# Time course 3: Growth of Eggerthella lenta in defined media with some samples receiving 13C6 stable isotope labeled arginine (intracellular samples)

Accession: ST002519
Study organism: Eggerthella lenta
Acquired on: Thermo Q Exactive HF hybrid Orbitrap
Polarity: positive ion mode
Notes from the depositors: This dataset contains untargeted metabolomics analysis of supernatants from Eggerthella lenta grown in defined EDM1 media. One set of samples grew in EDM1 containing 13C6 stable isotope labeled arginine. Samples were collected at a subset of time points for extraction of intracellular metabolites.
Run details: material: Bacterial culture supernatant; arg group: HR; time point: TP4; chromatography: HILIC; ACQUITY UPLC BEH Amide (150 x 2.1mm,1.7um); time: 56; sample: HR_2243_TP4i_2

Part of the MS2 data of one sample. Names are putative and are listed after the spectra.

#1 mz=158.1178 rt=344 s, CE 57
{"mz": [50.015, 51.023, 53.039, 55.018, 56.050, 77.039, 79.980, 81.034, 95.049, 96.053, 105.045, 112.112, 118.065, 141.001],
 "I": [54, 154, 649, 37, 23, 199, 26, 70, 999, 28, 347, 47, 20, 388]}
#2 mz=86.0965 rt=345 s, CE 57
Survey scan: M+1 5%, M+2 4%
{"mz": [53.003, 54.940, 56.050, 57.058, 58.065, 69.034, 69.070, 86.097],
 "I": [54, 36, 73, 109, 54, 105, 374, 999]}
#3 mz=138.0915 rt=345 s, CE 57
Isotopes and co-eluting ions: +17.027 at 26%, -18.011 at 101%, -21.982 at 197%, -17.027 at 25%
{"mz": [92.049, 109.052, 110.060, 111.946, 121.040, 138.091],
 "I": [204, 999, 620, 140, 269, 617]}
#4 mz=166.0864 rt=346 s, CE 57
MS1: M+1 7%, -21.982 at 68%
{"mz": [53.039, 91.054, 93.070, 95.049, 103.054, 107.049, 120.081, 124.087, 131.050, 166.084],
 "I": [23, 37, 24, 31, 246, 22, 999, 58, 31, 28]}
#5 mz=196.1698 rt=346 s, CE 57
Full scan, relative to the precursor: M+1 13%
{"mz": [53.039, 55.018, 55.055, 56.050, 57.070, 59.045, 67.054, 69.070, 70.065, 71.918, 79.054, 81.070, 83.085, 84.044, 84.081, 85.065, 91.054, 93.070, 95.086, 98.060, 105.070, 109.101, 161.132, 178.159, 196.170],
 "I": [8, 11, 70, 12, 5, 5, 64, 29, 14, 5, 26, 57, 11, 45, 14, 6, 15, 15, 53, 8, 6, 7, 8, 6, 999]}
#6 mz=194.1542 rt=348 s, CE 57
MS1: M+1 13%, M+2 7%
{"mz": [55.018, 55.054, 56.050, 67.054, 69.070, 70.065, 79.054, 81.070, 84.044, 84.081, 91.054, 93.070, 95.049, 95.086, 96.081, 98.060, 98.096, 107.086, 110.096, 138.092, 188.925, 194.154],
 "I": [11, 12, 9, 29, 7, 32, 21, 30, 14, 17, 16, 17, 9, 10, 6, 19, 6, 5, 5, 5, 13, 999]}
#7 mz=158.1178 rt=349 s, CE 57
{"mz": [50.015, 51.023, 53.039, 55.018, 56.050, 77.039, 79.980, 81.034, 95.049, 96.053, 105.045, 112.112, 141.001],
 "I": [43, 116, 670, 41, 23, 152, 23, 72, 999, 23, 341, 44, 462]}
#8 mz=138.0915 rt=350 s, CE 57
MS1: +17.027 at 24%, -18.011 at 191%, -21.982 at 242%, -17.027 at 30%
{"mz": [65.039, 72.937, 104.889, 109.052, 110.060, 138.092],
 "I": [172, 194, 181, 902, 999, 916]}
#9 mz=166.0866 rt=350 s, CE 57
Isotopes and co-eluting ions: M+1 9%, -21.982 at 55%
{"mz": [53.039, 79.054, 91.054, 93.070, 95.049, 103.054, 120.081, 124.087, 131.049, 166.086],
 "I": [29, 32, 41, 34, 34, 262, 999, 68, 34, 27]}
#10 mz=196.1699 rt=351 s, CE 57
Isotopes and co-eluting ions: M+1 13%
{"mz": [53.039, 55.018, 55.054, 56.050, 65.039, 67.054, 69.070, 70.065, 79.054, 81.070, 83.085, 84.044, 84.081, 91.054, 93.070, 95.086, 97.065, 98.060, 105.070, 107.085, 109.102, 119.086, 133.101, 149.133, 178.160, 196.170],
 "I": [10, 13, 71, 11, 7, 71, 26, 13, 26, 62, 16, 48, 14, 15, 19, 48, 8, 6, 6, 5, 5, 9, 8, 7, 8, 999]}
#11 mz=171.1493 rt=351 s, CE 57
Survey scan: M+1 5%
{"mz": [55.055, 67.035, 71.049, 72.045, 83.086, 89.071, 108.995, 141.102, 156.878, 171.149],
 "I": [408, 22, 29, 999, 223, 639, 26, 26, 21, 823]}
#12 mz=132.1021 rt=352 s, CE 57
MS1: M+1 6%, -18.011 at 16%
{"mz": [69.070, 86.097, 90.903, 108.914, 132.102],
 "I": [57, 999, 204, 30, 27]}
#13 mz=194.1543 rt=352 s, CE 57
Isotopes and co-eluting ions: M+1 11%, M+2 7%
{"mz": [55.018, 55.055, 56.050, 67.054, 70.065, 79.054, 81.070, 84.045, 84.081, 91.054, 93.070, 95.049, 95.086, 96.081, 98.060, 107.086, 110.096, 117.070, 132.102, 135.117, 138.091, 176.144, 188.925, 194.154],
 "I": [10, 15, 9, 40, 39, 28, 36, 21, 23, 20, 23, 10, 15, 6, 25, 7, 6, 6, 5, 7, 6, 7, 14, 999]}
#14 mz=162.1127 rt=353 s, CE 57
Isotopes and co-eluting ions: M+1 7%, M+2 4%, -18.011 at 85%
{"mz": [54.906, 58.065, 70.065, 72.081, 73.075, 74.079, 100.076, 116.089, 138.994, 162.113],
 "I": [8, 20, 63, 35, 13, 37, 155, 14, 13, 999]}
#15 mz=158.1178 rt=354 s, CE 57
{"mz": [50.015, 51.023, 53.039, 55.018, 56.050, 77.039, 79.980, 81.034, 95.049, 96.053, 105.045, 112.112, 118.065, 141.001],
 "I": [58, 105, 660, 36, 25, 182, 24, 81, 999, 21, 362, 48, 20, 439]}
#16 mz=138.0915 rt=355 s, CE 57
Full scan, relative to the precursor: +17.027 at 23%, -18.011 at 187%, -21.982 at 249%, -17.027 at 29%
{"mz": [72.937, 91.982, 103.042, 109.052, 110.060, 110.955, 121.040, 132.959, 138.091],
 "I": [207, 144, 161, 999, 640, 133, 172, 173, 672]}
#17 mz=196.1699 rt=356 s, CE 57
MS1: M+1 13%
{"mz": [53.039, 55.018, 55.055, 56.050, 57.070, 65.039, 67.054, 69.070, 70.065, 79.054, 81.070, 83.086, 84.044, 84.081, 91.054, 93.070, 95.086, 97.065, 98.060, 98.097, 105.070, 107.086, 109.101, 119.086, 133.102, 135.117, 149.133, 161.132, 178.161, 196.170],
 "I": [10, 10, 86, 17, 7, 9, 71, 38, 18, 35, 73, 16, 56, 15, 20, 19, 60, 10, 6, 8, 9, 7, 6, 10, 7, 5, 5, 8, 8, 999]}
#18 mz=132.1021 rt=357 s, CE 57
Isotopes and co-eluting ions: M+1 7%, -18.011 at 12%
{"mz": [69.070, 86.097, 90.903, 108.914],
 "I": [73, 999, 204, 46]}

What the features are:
1 (158.1178): The ion is C8H16NO2+.
Peaks:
  m/z 112.112 C7H14N+
  m/z 95.049 C6H7O+
  m/z 81.034 C5H5O+
  m/z 77.039 C6H5+
  m/z 53.039 C4H5+
  m/z 51.023 C4H3+
2 (86.0965): The ion is C5H12N+.
Peaks:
  m/z 86.097 precursor
  m/z 69.070 C5H9+
  m/z 58.065 C3H8N+
  m/z 56.050 C3H6N+
3 (138.0915): Ion C8H12NO+, likely [M+H]+ of C8H11NO; structure open.
Peaks:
  m/z 138.091 precursor
  m/z 110.060 C6H8NO+
  m/z 109.052 C6H7NO+•
  m/z 92.049 C6H6N+
4 (166.0864): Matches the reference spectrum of Phenylalanine. Formula C9H11NO2, ion [M+H]+, structure NC(Cc1ccccc1)C(=O)O.
Peaks:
  m/z 131.050 C9H7O+
  m/z 120.081 C8H10N+
  m/z 107.049 C7H7O+
  m/z 103.054 C8H7+
  m/z 93.070 C7H9+
  m/z 91.054 C7H7+
5 (196.1698): Ion C12H22NO+, likely [M+H]+ of C12H21NO; structure open.
Peaks:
  m/z 196.170 precursor
  m/z 178.159 C12H20N+
  m/z 109.101 C8H13+
  m/z 105.070 C8H9+
  m/z 98.060 C5H8NO+
  m/z 95.086 C7H11+
  m/z 93.070 C7H9+
  m/z 91.054 C7H7+
  m/z 85.065 C5H9O+
  m/z 84.081 C5H10N+
  m/z 84.044 C4H6NO+
  m/z 83.085 C6H11+
  m/z 81.070 C6H9+
  m/z 79.054 C6H7+
  m/z 70.065 C4H8N+
  m/z 69.070 C5H9+
  m/z 67.054 C5H7+
  m/z 57.070 C4H9+
  m/z 56.050 C3H6N+
  m/z 55.055 C4H7+
  m/z 55.018 C3H3O+
  m/z 53.039 C4H5+
Candidates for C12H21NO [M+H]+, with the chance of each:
  16% 5-[(E)-oct-1-enyl]pyrrolidin-2-one, CCCCCCC=CC1CCC(=O)N1
  84% not listed
6 (194.1542): Ion C12H20NO+, likely [M+H]+ of C12H19NO; structure open.
Peaks:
  m/z 194.154 precursor
  m/z 138.092 C8H12NO+
  m/z 110.096 C7H12N+
  m/z 107.086 C8H11+
  m/z 98.096 C6H12N+
  m/z 98.060 C5H8NO+
  m/z 96.081 C6H10N+
  m/z 95.086 C7H11+
  m/z 95.049 C6H7O+
  m/z 93.070 C7H9+
  m/z 91.054 C7H7+
  m/z 84.081 C5H10N+
  m/z 84.044 C4H6NO+
  m/z 81.070 C6H9+
  m/z 79.054 C6H7+
  m/z 70.065 C4H8N+
  m/z 69.070 C5H9+
  m/z 67.054 C5H7+
  m/z 56.050 C3H6N+
  m/z 55.054 C4H7+
  m/z 55.018 C3H3O+
Candidates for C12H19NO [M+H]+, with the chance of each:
  15% 1-azatricyclo[7.3.1.05,13]tridecan-2-one, O=C1CCC2CCCC3CCCN1C32
  6% 4-methyl-9-azatricyclo[7.3.0.03,5]dodecan-8-one, CC1C2CCC(=O)N3CCCC3CC12
  5% C=CCC1CCCC(=O)N2CCCC12
  74% not listed
7 (158.1178): The ion is C8H16NO2+.
Peaks:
  m/z 112.112 C7H14N+
  m/z 95.049 C6H7O+
  m/z 81.034 C5H5O+
  m/z 77.039 C6H5+
  m/z 55.018 C3H3O+
  m/z 53.039 C4H5+
  m/z 51.023 C4H3+
8 (138.0915): Ion C8H12NO+, likely [M+H]+ of C8H11NO; structure open.
Peaks:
  m/z 138.092 precursor
  m/z 110.060 C6H8NO+
  m/z 109.052 C6H7NO+•
  m/z 65.039 C5H5+
Candidates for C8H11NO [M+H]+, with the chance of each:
  30% o-phenetidine, CCOc1ccccc1N
  22% p-phenetidine, CCOc1ccc(N)cc1
  7% 3-ethoxyaniline, CCOc1cccc(N)c1
  41% not listed
9 (166.0866): Neutral formula C9H11NO2 ([M+H]+); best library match Phenylalanine, SMILES NC(Cc1ccccc1)C(=O)O.
Peaks:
  m/z 166.086 precursor
  m/z 120.081 C8H10N+
  m/z 103.054 C8H7+
  m/z 95.049 C6H7O+
  m/z 93.070 C7H9+
  m/z 91.054 C7H7+
  m/z 79.054 C6H7+
  m/z 53.039 C4H5+
10 (196.1699): Ion C12H22NO+, likely [M+H]+ of C12H21NO; structure open.
Peaks:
  m/z 196.170 precursor
  m/z 178.160 C12H20N+
  m/z 149.133 C11H17+
  m/z 133.101 C10H13+
  m/z 119.086 C9H11+
  m/z 109.102 C8H13+
  m/z 107.085 C8H11+
  m/z 105.070 C8H9+
  m/z 98.060 C5H8NO+
  m/z 97.065 C6H9O+
  m/z 95.086 C7H11+
  m/z 93.070 C7H9+
  m/z 91.054 C7H7+
  m/z 84.081 C5H10N+
  m/z 84.044 C4H6NO+
  m/z 83.085 C6H11+
  m/z 81.070 C6H9+
  m/z 79.054 C6H7+
  m/z 70.065 C4H8N+
  m/z 69.070 C5H9+
  m/z 67.054 C5H7+
  m/z 65.039 C5H5+
  m/z 56.050 C3H6N+
  m/z 55.054 C4H7+
  m/z 55.018 C3H3O+
  m/z 53.039 C4H5+
Candidates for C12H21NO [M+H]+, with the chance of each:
  16% 5-[(E)-oct-1-enyl]pyrrolidin-2-one, CCCCCCC=CC1CCC(=O)N1
  84% not listed
11 (171.1493): Ion C9H19N2O+, likely [M+H]+ of C9H18N2O; structure open.
Peaks:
  m/z 171.149 precursor
  m/z 89.071 C3H9N2O+
  m/z 83.086 C6H11+
  m/z 72.045 C3H6NO+
  m/z 55.055 C4H7+
Candidates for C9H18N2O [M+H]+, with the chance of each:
  28% 3-Cyclohexyl-1,1-dimethylurea, CN(C)C(=O)NC1CCCCC1
  72% not listed
12 (132.1021): Ion C6H14NO2+, likely [M+H]+ of C6H13NO2; structure open. Class: Carboxylic acids and derivatives.
Peaks:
  m/z 132.102 precursor
  m/z 86.097 C5H12N+
  m/z 69.070 C5H9+
Candidates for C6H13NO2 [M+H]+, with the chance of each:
  27% Norleucine, CCCCC(N)C(=O)O
  7% Leucine, CC(C)CC(N)C(=O)O
  66% not listed
13 (194.1543): Ion C12H20NO+, likely [M+H]+ of C12H19NO; structure open.
Peaks:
  m/z 194.154 precursor
  m/z 176.144 C12H18N+
  m/z 138.091 C8H12NO+
  m/z 135.117 C10H15+
  m/z 117.070 C9H9+
  m/z 110.096 C7H12N+
  m/z 107.086 C8H11+
  m/z 98.060 C5H8NO+
  m/z 96.081 C6H10N+
  m/z 95.086 C7H11+
  m/z 95.049 C6H7O+
  m/z 93.070 C7H9+
  m/z 91.054 C7H7+
  m/z 84.081 C5H10N+
  m/z 84.045 C4H6NO+
  m/z 81.070 C6H9+
  m/z 79.054 C6H7+
  m/z 70.065 C4H8N+
  m/z 67.054 C5H7+
  m/z 56.050 C3H6N+
  m/z 55.055 C4H7+
  m/z 55.018 C3H3O+
Candidates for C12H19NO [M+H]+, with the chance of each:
  15% 1-azatricyclo[7.3.1.05,13]tridecan-2-one, O=C1CCC2CCCC3CCCN1C32
  6% 4-methyl-9-azatricyclo[7.3.0.03,5]dodecan-8-one, CC1C2CCC(=O)N3CCCC3CC12
  5% C=CCC1CCCC(=O)N2CCCC12
  74% not listed
14 (162.1127): The ion is C7H16NO3+.
Peaks:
  m/z 162.113 precursor
  m/z 100.076 C5H10NO+
  m/z 72.081 C4H10N+
  m/z 70.065 C4H8N+
  m/z 58.065 C3H8N+
15 (158.1178): The ion is C8H16NO2+.
Peaks:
  m/z 112.112 C7H14N+
  m/z 95.049 C6H7O+
  m/z 81.034 C5H5O+
  m/z 77.039 C6H5+
  m/z 53.039 C4H5+
  m/z 51.023 C4H3+
16 (138.0915): Ion C8H12NO+, likely [M+H]+ of C8H11NO; structure open.
Peaks:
  m/z 138.091 precursor
  m/z 110.060 C6H8NO+
  m/z 109.052 C6H7NO+•
Candidates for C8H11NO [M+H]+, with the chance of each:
  11% p-phenetidine, CCOc1ccc(N)cc1
  10% o-phenetidine, CCOc1ccccc1N
  79% not listed
17 (196.1699): Ion C12H22NO+, likely [M+H]+ of C12H21NO; structure open.
Peaks:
  m/z 196.170 precursor
  m/z 161.132 C12H17+
  m/z 149.133 C11H17+
  m/z 135.117 C10H15+
  m/z 133.102 C10H13+
  m/z 119.086 C9H11+
  m/z 109.101 C8H13+
  m/z 107.086 C8H11+
  m/z 105.070 C8H9+
  m/z 98.097 C6H12N+
  m/z 98.060 C5H8NO+
  m/z 97.065 C6H9O+
  m/z 95.086 C7H11+
  m/z 93.070 C7H9+
  m/z 91.054 C7H7+
  m/z 84.081 C5H10N+
  m/z 84.044 C4H6NO+
  m/z 83.086 C6H11+
  m/z 81.070 C6H9+
  m/z 79.054 C6H7+
  m/z 70.065 C4H8N+
  m/z 69.070 C5H9+
  m/z 67.054 C5H7+
  m/z 65.039 C5H5+
  m/z 57.070 C4H9+
  m/z 56.050 C3H6N+
  m/z 55.055 C4H7+
  m/z 55.018 C3H3O+
  m/z 53.039 C4H5+
Candidates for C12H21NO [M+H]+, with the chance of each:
  16% 5-[(E)-oct-1-enyl]pyrrolidin-2-one, CCCCCCC=CC1CCC(=O)N1
  84% not listed
18 (132.1021): Ion C6H14NO2+, likely [M+H]+ of C6H13NO2; structure open.
Peaks:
  m/z 86.097 C5H12N+
  m/z 69.070 C5H9+
Candidates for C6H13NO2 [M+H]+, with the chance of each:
  34% Leucine, CC(C)CC(N)C(=O)O
  66% not listed
